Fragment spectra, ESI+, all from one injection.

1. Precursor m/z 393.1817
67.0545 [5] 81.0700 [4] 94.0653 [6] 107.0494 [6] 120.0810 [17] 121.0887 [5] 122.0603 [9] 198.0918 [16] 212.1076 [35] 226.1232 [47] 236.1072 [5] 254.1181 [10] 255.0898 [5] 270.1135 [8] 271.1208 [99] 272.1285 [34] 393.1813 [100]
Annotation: Ion formula C23H25N2O4+; adduct and structure open. This ion alone may not settle the call. Estimated probability 0.95. Retention 5.4 min.
Peak formulas, by exact mass: 393.1813 = C23H25N2O4+ precursor; 272.1285 = C16H18NO3+ (C7H7NO lost); 271.1208 = C16H17NO3+•; 270.1135 = C16H16NO3+ (C7H9NO lost); 254.1181 = C16H16NO2+ (C7H9NO2 lost); 236.1072 = C16H14NO+ (C7H11NO3 lost); 226.1232 = C15H16NO+ (C8H9NO3 lost); 212.1076 = C14H14NO+ (C9H11NO3 lost); 198.0918 = C13H12NO+ (C10H13NO3 lost); 122.0603 = C7H8NO+; 120.0810 = C8H10N+; 107.0494 = C7H7O+; 94.0653 = C6H8N+; 81.0700 = C6H9+; 67.0545 = C5H7+

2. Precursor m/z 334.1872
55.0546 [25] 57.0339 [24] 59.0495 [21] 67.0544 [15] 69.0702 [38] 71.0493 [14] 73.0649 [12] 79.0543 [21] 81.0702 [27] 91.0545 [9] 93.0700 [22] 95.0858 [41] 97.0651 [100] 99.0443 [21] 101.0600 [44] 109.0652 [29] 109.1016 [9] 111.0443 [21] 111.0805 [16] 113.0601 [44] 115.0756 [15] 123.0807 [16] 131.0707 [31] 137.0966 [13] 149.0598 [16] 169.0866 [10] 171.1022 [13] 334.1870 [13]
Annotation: Ion formula C15H28NO7+; adduct and structure open. Estimated probability 0.98. Retention 5.5 min.
Peak formulas, by exact mass: 334.1870 = C15H28NO7+ precursor; 171.1022 = C9H15O3+ (C6H13NO4 lost); 169.0866 = C9H13O3+ (C6H15NO4 lost); 149.0598 = C9H9O2+ (C6H19NO5 lost); 137.0966 = C9H13O+ (C6H15NO6 lost); 131.0707 = C6H11O3+; 123.0807 = C8H11O+; 115.0756 = C6H11O2+; 113.0601 = C6H9O2+; 111.0805 = C7H11O+; 111.0443 = C6H7O2+; 109.1016 = C8H13+; 109.0652 = C7H9O+; 101.0600 = C5H9O2+; 99.0443 = C5H7O2+; 97.0651 = C6H9O+; 95.0858 = C7H11+; 93.0700 = C7H9+; 91.0545 = C7H7+; 81.0702 = C6H9+; 79.0543 = C6H7+; 73.0649 = C4H9O+; 71.0493 = C4H7O+; 69.0702 = C5H9+; 67.0544 = C5H7+; 59.0495 = C3H7O+; 57.0339 = C3H5O+; 55.0546 = C4H7+

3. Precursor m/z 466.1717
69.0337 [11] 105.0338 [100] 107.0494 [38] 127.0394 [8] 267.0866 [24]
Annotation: C22H28NO10+; most likely C22H24O10 as [M+NH4]+. No structure assigned. Estimated probability 0.93. Retention 5.6 min.
Peak formulas, by exact mass: 267.0866 = C13H15O6+ (C9H13NO4 lost); 127.0394 = C6H7O3+; 107.0494 = C7H7O+; 105.0338 = C7H5O+; 69.0337 = C4H5O+

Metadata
Species: Mus musculus
Instrument: Q Exactive
Project: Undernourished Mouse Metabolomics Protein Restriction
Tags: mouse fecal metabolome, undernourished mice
